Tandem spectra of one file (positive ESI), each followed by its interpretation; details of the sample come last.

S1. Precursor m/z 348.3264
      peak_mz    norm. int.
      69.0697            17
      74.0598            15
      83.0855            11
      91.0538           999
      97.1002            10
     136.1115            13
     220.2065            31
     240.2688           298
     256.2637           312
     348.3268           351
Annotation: The ion is C23H42NO+. Likely class: Benzene and substituted derivatives. Estimated probability 1.00. Elutes at 9.5 min.
Annotated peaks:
  m/z 348.3268 C23H42NO+ (precursor)
  m/z 256.2637 C16H34NO+ (C7H8 lost)
  m/z 240.2688 C16H34N+
  m/z 91.0538 C7H7+

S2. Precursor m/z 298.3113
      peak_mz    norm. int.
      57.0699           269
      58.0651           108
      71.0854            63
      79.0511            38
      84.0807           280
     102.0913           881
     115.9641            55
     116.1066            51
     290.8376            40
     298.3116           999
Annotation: The ion is C19H40NO+. Estimated probability 1.00. Elutes at 9.5 min.
Annotated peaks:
  m/z 298.3116 C19H40NO+ (precursor)
  m/z 116.1066 C6H14NO+
  m/z 102.0913 C5H12NO+
  m/z 84.0807 C5H10N+
  m/z 71.0854 C5H11+
  m/z 58.0651 C3H8N+
  m/z 57.0699 C4H9+

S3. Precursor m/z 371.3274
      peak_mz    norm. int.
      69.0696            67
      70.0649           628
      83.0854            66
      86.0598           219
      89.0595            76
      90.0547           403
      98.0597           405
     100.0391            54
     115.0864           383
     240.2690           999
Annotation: The ion is C21H43N2O3+. Likely class: Carboxylic acids and derivatives. Estimated probability 1.00. Elutes at 9.5 min.
Annotated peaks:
  m/z 240.2690 C16H34N+
  m/z 115.0864 C5H11N2O+
  m/z 100.0391 C4H6NO2+
  m/z 98.0597 C5H8NO+
  m/z 90.0547 C3H8NO2+
  m/z 86.0598 C4H8NO+
  m/z 83.0854 C6H11+
  m/z 70.0649 C4H8N+
  m/z 69.0696 C5H9+

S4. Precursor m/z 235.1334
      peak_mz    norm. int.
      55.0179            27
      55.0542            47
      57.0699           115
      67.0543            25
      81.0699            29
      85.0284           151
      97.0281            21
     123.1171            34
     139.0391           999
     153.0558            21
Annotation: The ion is C14H19O3+. Likely class: Pyrans. Estimated probability 1.00. Elutes at 9.5 min.
Annotated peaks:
  m/z 139.0391 C7H7O3+ (C7H12 lost)
  m/z 85.0284 C4H5O2+
  m/z 57.0699 C4H9+
  m/z 55.0542 C4H7+

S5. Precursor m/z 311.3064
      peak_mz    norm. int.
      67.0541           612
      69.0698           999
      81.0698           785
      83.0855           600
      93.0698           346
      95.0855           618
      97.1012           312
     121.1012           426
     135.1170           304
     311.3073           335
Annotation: The ion is C19H39N2O+. Estimated probability 0.99. Elutes at 9.5 min.
Annotated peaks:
  m/z 311.3073 C19H39N2O+ (precursor)
  m/z 135.1170 C10H15+
  m/z 121.1012 C9H13+
  m/z 97.1012 C7H13+
  m/z 95.0855 C7H11+
  m/z 93.0698 C7H9+
  m/z 83.0855 C6H11+
  m/z 81.0698 C6H9+
  m/z 69.0698 C5H9+
  m/z 67.0541 C5H7+

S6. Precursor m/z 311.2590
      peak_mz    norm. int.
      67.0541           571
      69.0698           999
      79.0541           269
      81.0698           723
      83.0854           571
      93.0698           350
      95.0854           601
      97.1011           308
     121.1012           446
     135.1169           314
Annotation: Tentative composition C19H35O3+. Estimated probability 0.80. Elutes at 9.5 min.
Annotated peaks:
  m/z 135.1169 C10H15+
  m/z 121.1012 C9H13+
  m/z 97.1011 C7H13+
  m/z 95.0854 C7H11+
  m/z 93.0698 C7H9+
  m/z 83.0854 C6H11+
  m/z 81.0698 C6H9+
  m/z 79.0541 C6H7+
  m/z 69.0698 C5H9+
  m/z 67.0541 C5H7+

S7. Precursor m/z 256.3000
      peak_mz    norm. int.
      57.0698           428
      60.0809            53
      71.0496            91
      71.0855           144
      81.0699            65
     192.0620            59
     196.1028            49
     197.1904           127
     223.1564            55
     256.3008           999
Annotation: The ion is C17H38N+. Likely class: Organonitrogen compounds. Estimated probability 1.00. Elutes at 9.6 min.
Annotated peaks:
  m/z 256.3008 C17H38N+ (precursor)
  m/z 71.0855 C5H11+
  m/z 60.0809 C3H10N+
  m/z 57.0698 C4H9+

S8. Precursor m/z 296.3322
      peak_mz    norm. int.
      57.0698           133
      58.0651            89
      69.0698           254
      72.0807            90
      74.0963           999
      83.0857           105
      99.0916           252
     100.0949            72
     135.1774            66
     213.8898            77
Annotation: The ion is C20H42N+. Estimated probability 0.94. Elutes at 9.6 min.
Annotated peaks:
  m/z 83.0857 C6H11+
  m/z 74.0963 C4H12N+
  m/z 72.0807 C4H10N+
  m/z 69.0698 C5H9+
  m/z 58.0651 C3H8N+
  m/z 57.0698 C4H9+

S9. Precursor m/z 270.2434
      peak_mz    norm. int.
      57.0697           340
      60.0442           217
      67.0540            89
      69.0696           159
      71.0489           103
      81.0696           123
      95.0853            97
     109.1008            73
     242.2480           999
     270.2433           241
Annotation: C16H32NO2+; most likely C16H31NO2 as [M+H]+. No structure assigned. Estimated probability 0.86. Elutes at 9.6 min.
Annotated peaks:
  m/z 270.2433 C16H32NO2+ (precursor)
  m/z 242.2480 C15H32NO+ (CO lost)
  m/z 109.1008 C8H13+
  m/z 95.0853 C7H11+
  m/z 81.0696 C6H9+
  m/z 71.0489 C4H7O+
  m/z 69.0696 C5H9+
  m/z 67.0540 C5H7+
  m/z 60.0442 C2H6NO+
  m/z 57.0697 C4H9+

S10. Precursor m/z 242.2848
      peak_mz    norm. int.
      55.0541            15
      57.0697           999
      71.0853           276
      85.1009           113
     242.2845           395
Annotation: The ion is C16H36N+. Likely class: Organonitrogen compounds. Estimated probability 1.00. Elutes at 9.6 min.
Annotated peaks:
  m/z 242.2845 C16H36N+ (precursor)
  m/z 85.1009 C6H13+
  m/z 71.0853 C5H11+
  m/z 57.0697 C4H9+

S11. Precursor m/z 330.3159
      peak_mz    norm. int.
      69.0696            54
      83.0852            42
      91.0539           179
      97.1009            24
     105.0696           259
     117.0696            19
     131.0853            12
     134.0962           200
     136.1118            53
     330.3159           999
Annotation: The ion is C23H40N+. Estimated probability 1.00. Elutes at 9.6 min.
Annotated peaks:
  m/z 330.3159 C23H40N+ (precursor)
  m/z 136.1118 C9H14N+
  m/z 134.0962 C9H12N+
  m/z 131.0853 C10H11+
  m/z 117.0696 C9H9+
  m/z 105.0696 C8H9+
  m/z 97.1009 C7H13+
  m/z 91.0539 C7H7+
  m/z 83.0852 C6H11+
  m/z 69.0696 C5H9+

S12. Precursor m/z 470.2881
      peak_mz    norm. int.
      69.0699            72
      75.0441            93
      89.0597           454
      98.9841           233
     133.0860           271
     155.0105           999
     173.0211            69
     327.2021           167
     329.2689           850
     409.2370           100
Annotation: The ion is C21H45NO8P+. Likely class: Glycerophospholipids. Estimated probability 1.00. Elutes at 9.7 min.
Annotated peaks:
  m/z 329.2689 C19H37O4+
  m/z 173.0211 C3H10O6P+
  m/z 155.0105 C3H8O5P+
  m/z 133.0860 C6H13O3+
  m/z 98.9841 H4O4P+
  m/z 89.0597 C4H9O2+
  m/z 75.0441 C3H7O2+
  m/z 69.0699 C5H9+

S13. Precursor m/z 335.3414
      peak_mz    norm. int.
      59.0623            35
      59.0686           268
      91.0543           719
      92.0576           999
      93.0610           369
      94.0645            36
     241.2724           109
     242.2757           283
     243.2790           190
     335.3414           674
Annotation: No annotation. Elutes at 9.7 min.

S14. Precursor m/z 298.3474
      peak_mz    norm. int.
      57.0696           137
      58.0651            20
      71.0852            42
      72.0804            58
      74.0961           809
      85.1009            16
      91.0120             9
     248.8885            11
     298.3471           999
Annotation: The ion is C20H44N+. Likely class: Organonitrogen compounds. Estimated probability 1.00. Elutes at 9.8 min.
Annotated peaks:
  m/z 298.3471 C20H44N+ (precursor)
  m/z 74.0961 C4H12N+
  m/z 72.0804 C4H10N+
  m/z 71.0852 C5H11+
  m/z 57.0696 C4H9+

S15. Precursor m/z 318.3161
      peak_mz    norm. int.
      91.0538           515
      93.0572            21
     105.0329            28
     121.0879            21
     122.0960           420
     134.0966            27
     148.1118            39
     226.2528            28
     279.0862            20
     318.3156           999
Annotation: The ion is C22H40N+. Estimated probability 1.00. Elutes at 9.8 min.
Annotated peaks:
  m/z 318.3156 C22H40N+ (precursor)
  m/z 226.2528 C15H32N+ (C7H8 lost)
  m/z 148.1118 C10H14N+
  m/z 134.0966 C9H12N+
  m/z 122.0960 C8H12N+
  m/z 91.0538 C7H7+

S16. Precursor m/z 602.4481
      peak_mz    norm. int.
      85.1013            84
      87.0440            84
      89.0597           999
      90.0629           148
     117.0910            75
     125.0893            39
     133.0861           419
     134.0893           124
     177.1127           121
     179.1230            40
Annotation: C29H64NO11+; most likely C29H60O11 as [M+NH4]+. No structure assigned. Likely class: Organooxygen compounds. Estimated probability 0.94. Elutes at 9.8 min.
Structure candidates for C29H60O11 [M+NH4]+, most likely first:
  0.49 CCCCCCCCCOCCOCCOCCOCCOCCOCCOCCOCCOCCOCCO
  0.51 not listed
Annotated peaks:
  m/z 177.1127 C8H17O4+
  m/z 133.0861 C6H13O3+
  m/z 117.0910 C6H13O2+
  m/z 89.0597 C4H9O2+
  m/z 87.0440 C4H7O2+
  m/z 85.1013 C6H13+

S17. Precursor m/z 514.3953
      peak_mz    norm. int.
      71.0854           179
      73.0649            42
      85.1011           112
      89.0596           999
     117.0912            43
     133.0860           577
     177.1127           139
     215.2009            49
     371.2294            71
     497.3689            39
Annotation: C25H56NO9+; most likely C25H52O9 as [M+NH4]+. No structure assigned. Likely class: Organooxygen compounds. Estimated probability 0.94. Elutes at 9.8 min.
Structure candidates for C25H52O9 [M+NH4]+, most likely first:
  0.46 CCCCCCCCCOCCOCCOCCOCCOCCOCCOCCOCCO
  0.03 CC(C)CCCCCCOCCOCCOCCOCCOCCOCCOCCOCCO (in silico)
  0.51 not listed
Annotated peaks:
  m/z 215.2009 C13H27O2+
  m/z 177.1127 C8H17O4+
  m/z 133.0860 C6H13O3+
  m/z 117.0912 C6H13O2+
  m/z 89.0596 C4H9O2+
  m/z 85.1011 C6H13+
  m/z 73.0649 C4H9O+
  m/z 71.0854 C5H11+

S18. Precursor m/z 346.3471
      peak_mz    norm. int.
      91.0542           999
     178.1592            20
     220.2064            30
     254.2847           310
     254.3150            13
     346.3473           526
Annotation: C24H44N+; most likely C24H44N as [M]+. No structure assigned. Likely class: Benzene and substituted derivatives. Estimated probability 0.93. Elutes at 9.9 min.
Structure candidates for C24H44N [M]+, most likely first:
  0.45 benzyl-dimethyl-pentadecylazanium, CCCCCCCCCCCCCCC[N+](C)(C)Cc1ccccc1
  0.03 benzyl-bis(2-ethylhexyl)-methylazanium, CCCCC(CC)C[N+](C)(Cc1ccccc1)CC(CC)CCCC
  0.52 not listed
Annotated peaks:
  m/z 346.3473 C24H44N+ (precursor)
  m/z 254.2847 C17H36N+ (C7H8 lost)
  m/z 91.0542 C7H7+

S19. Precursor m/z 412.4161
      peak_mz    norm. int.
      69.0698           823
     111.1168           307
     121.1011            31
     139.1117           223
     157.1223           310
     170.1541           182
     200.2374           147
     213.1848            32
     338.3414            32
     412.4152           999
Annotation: Tentative composition C26H54NO2+. Likely class: Fatty Acyls. Estimated probability 0.83. Elutes at 9.9 min.
Annotated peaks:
  m/z 412.4152 C26H54NO2+ (precursor)
  m/z 200.2374 C13H30N+
  m/z 170.1541 C10H20NO+
  m/z 157.1223 C9H17O2+
  m/z 139.1117 C9H15O+
  m/z 111.1168 C8H15+
  m/z 69.0698 C5H9+

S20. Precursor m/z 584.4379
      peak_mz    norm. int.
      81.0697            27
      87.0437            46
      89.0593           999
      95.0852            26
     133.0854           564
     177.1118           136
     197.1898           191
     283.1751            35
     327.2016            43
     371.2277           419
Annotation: C29H62NO10+; most likely C29H58O10 as [M+NH4]+. No structure assigned. Estimated probability 0.98. Elutes at 9.9 min.
Structure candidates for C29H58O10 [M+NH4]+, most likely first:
  0.11 CCCCCCCCCCCCC(=O)OCCOCCOCCOCCOCCOCCOCCOCCO (in silico)
  0.89 not listed
Annotated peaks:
  m/z 371.2277 C16H35O9+
  m/z 327.2016 C14H31O8+
  m/z 197.1898 C13H25O+
  m/z 177.1118 C8H17O4+
  m/z 133.0854 C6H13O3+
  m/z 89.0593 C4H9O2+
  m/z 87.0437 C4H7O2+

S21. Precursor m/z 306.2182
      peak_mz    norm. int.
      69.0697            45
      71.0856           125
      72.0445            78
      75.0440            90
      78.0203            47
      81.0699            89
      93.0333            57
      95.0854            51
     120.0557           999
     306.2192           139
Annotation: C17H28N3O2+; most likely C17H27N3O2 as [M+H]+. No structure assigned. Likely class: Benzotriazoles. Estimated probability 0.94. Elutes at 10.0 min.
Structure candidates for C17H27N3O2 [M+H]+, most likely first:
  0.15 CCCCC(CC)COCC(O)Cn1nnc2ccccc21 (in silico)
  0.85 not listed
Annotated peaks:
  m/z 306.2192 C17H28N3O2+ (precursor)
  m/z 120.0557 C6H6N3+
  m/z 95.0854 C7H11+
  m/z 93.0333 C6H5O+
  m/z 81.0699 C6H9+
  m/z 75.0440 C3H7O2+
  m/z 72.0445 C3H6NO+
  m/z 71.0856 C5H11+
  m/z 69.0697 C5H9+

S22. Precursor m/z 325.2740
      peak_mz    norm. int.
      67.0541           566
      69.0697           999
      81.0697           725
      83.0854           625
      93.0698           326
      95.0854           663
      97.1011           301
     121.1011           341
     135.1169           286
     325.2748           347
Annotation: The ion is C20H37O3+. Likely class: Glycerolipids. Estimated probability 1.00. Elutes at 10.0 min.
Annotated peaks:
  m/z 325.2748 C20H37O3+ (precursor)
  m/z 135.1169 C10H15+
  m/z 121.1011 C9H13+
  m/z 97.1011 C7H13+
  m/z 95.0854 C7H11+
  m/z 93.0698 C7H9+
  m/z 83.0854 C6H11+
  m/z 81.0697 C6H9+
  m/z 69.0697 C5H9+
  m/z 67.0541 C5H7+

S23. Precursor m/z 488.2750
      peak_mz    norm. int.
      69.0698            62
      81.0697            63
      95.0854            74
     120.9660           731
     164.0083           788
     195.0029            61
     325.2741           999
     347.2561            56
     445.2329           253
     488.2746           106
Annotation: C22H44NNaO7P+; most likely C22H44NO7P as [M+Na]+. No structure assigned. Likely class: Glycerophospholipids. Estimated probability 0.98. Elutes at 10.0 min.
Annotated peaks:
  m/z 488.2746 C22H44NNaO7P+ (precursor)
  m/z 445.2329 C20H39NaO7P+ (C2H5N lost)
  m/z 347.2561 C20H36NaO3+
  m/z 325.2741 C20H37O3+
  m/z 195.0029 C3H9NaO6P+
  m/z 164.0083 C2H8NNaO4P+
  m/z 95.0854 C7H11+
  m/z 81.0697 C6H9+
  m/z 69.0698 C5H9+

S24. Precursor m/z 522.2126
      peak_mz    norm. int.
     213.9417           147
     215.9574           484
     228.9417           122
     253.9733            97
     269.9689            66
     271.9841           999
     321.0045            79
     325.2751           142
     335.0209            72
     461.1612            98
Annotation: Unknown. Elutes at 10.0 min.

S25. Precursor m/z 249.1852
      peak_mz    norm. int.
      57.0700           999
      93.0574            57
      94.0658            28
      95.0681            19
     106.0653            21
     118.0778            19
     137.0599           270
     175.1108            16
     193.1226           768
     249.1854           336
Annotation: The ion is C16H25O2+. Estimated probability 1.00. Elutes at 10.0 min.
Annotated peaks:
  m/z 249.1854 C16H25O2+ (precursor)
  m/z 193.1226 C12H17O2+ (C4H8 lost)
  m/z 137.0599 C8H9O2+
  m/z 57.0700 C4H9+

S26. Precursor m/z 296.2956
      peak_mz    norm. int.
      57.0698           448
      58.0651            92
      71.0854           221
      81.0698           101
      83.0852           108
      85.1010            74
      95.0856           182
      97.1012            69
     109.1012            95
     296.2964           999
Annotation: The ion is C19H38NO+. Estimated probability 0.99. Elutes at 10.0 min.
Annotated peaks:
  m/z 296.2964 C19H38NO+ (precursor)
  m/z 109.1012 C8H13+
  m/z 97.1012 C7H13+
  m/z 95.0856 C7H11+
  m/z 85.1010 C6H13+
  m/z 83.0852 C6H11+
  m/z 81.0698 C6H9+
  m/z 71.0854 C5H11+
  m/z 58.0651 C3H8N+
  m/z 57.0698 C4H9+

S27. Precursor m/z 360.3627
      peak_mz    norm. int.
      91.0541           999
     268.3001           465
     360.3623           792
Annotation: Cetalkonium, CCCCCCCCCCCCCCCC[N+](C)(C)Cc1ccccc1 or a close isomer (C25H46N, [M]+). Likely class: Benzene and substituted derivatives. Estimated probability 0.97. Elutes at 10.0 min.
Structure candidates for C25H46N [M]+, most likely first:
  0.97 Cetalkonium, CCCCCCCCCCCCCCCC[N+](C)(C)Cc1ccccc1
  0.03 not listed
Annotated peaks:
  m/z 360.3623 C25H46N+ (precursor)
  m/z 268.3001 C18H38N+ (C7H8 lost)
  m/z 91.0541 C7H7+

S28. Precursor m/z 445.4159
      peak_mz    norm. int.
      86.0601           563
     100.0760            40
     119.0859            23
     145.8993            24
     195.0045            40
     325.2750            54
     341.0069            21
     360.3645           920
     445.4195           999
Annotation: Unassigned. Elutes at 10.1 min.

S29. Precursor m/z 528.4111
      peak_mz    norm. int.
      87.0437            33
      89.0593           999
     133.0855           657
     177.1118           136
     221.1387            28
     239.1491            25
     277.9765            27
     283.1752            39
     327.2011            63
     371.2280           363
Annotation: C26H58NO9+; most likely C26H54O9 as [M+NH4]+. No structure assigned. Likely class: Organooxygen compounds. Estimated probability 0.98. Elutes at 10.1 min.
Structure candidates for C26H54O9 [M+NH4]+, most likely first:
  0.12 CCCCCCCCCCOCCOCCOCCOCCOCCOCCOCCOCCO
  0.07 CCCCCCC(CCC)OCCOCCOCCOCCOCCOCCOCCOCCO
  0.04 CCCCCCCCC(C)OCCOCCOCCOCCOCCOCCOCCOCCO (in silico)
  0.77 not listed
Annotated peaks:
  m/z 371.2280 C16H35O9+
  m/z 327.2011 C14H31O8+
  m/z 177.1118 C8H17O4+
  m/z 133.0855 C6H13O3+
  m/z 89.0593 C4H9O2+

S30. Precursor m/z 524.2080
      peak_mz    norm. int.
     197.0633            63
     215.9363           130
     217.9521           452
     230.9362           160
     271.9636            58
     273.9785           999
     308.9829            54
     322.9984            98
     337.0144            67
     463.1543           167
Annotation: Unknown. Elutes at 10.1 min.

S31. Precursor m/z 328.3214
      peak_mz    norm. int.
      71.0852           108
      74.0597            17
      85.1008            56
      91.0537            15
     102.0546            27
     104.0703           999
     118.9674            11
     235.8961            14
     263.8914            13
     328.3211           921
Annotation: The ion is C20H42NO2+. Estimated probability 0.99. Elutes at 10.2 min.
Structure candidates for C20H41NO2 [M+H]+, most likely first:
  0.43 carboxymethyl-hexadecyl-dimethylazanium, CCCCCCCCCCCCCCCC[N+](C)(C)CC(=O)[O-]
  0.57 not listed
Annotated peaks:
  m/z 328.3211 C20H42NO2+ (precursor)
  m/z 104.0703 C4H10NO2+
  m/z 85.1008 C6H13+
  m/z 71.0852 C5H11+

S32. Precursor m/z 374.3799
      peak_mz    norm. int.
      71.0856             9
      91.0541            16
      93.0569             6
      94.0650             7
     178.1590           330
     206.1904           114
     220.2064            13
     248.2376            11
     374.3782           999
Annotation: C26H48N+; most likely C26H48N as [M]+. No structure assigned. Likely class: Pyridines and derivatives. Estimated probability 0.97. Elutes at 10.2 min.
Structure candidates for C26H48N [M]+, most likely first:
  0.23 4-heptyl-1-tetradecylpyridin-1-ium, CCCCCCCCCCCCCC[n+]1ccc(CCCCCCC)cc1
  0.20 3-heptyl-1-tetradecylpyridin-1-ium, CCCCCCCCCCCCCC[n+]1cccc(CCCCCCC)c1
  0.57 not listed
Annotated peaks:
  m/z 374.3782 C26H48N+ (precursor)
  m/z 206.1904 C14H24N+
  m/z 178.1590 C12H20N+
  m/z 91.0541 C7H7+

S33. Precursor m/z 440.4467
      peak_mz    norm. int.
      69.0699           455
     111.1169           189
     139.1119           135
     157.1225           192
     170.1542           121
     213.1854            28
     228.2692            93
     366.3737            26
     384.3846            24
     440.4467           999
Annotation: Tentative composition C28H58NO2+. Estimated probability 0.51. Elutes at 10.2 min.
Annotated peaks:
  m/z 440.4467 C28H58NO2+ (precursor)
  m/z 384.3846 C24H50NO2+ (C4H8 lost)
  m/z 366.3737 C24H48NO+ (C4H10O lost)
  m/z 228.2692 C15H34N+
  m/z 213.1854 C13H25O2+
  m/z 170.1542 C10H20NO+
  m/z 157.1225 C9H17O2+
  m/z 139.1119 C9H15O+
  m/z 111.1169 C8H15+
  m/z 69.0699 C5H9+

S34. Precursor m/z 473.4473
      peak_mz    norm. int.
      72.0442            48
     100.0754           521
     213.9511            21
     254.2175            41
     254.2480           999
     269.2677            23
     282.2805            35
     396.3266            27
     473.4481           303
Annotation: Tentative composition C31H57N2O+. Estimated probability 0.85. Elutes at 10.2 min.
Annotated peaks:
  m/z 473.4481 C31H57N2O+ (precursor)
  m/z 254.2480 C16H32NO+
  m/z 100.0754 C5H10NO+
  m/z 72.0442 C3H6NO+

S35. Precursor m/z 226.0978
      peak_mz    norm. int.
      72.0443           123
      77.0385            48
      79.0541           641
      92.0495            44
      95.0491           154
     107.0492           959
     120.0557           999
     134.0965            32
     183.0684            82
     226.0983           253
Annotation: Drometrizole, C13H11N3O, [M+H]+, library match (level 2). SMILES Cc1ccc(O)c(-n2nc3ccccc3n2)c1. Elutes at 10.3 min.
Annotated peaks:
  m/z 226.0983 C13H12N3O+ (precursor)
  m/z 120.0557 C6H6N3+ (*n1nc2ccccc2n1)
  m/z 107.0492 C7H7O+ (*c1cc(C)ccc1O)
  m/z 95.0491 C6H7O+
  m/z 92.0495 C6H6N+
  m/z 79.0541 C6H7+
  m/z 77.0385 C6H5+ phenyl

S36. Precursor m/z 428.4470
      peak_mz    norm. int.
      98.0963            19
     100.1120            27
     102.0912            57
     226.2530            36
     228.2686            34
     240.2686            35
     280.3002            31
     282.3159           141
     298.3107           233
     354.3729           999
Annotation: C27H58NO2+; most likely C27H57NO2 as [M+H]+. No structure assigned. Likely class: Organooxygen compounds. Estimated probability 0.87. Elutes at 10.3 min.
Annotated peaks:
  m/z 354.3729 C23H48NO+ (C4H10O lost)
  m/z 298.3107 C19H40NO+
  m/z 282.3159 C19H40N+
  m/z 102.0912 C5H12NO+

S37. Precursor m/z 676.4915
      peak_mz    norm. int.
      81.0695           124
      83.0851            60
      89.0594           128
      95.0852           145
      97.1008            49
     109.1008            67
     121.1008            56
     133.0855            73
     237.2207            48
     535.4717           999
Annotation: [M+H]+ of PE 31:1, C36H70NO8P (rule-based lipid annotation). Elutes at 10.3 min.
Annotated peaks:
  m/z 535.4717 C34H63O4+
  m/z 237.2207 C16H29O+
  m/z 121.1008 C9H13+
  m/z 109.1008 C8H13+
  m/z 97.1008 C7H13+
  m/z 95.0852 C7H11+
  m/z 83.0851 C6H11+
  m/z 81.0695 C6H9+

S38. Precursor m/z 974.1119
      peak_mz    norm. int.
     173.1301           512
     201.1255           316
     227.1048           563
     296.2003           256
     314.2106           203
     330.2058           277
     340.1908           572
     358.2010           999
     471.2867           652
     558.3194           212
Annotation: No confident match or formula. Elutes at 10.4 min.

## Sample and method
Sample origin: Burkholderia
Mass spectrometer: Orbitrap ID-X
Genotype: empty vector control
Extract: butanol
Method: Orbitrap ID-X LC-MS/MS
Data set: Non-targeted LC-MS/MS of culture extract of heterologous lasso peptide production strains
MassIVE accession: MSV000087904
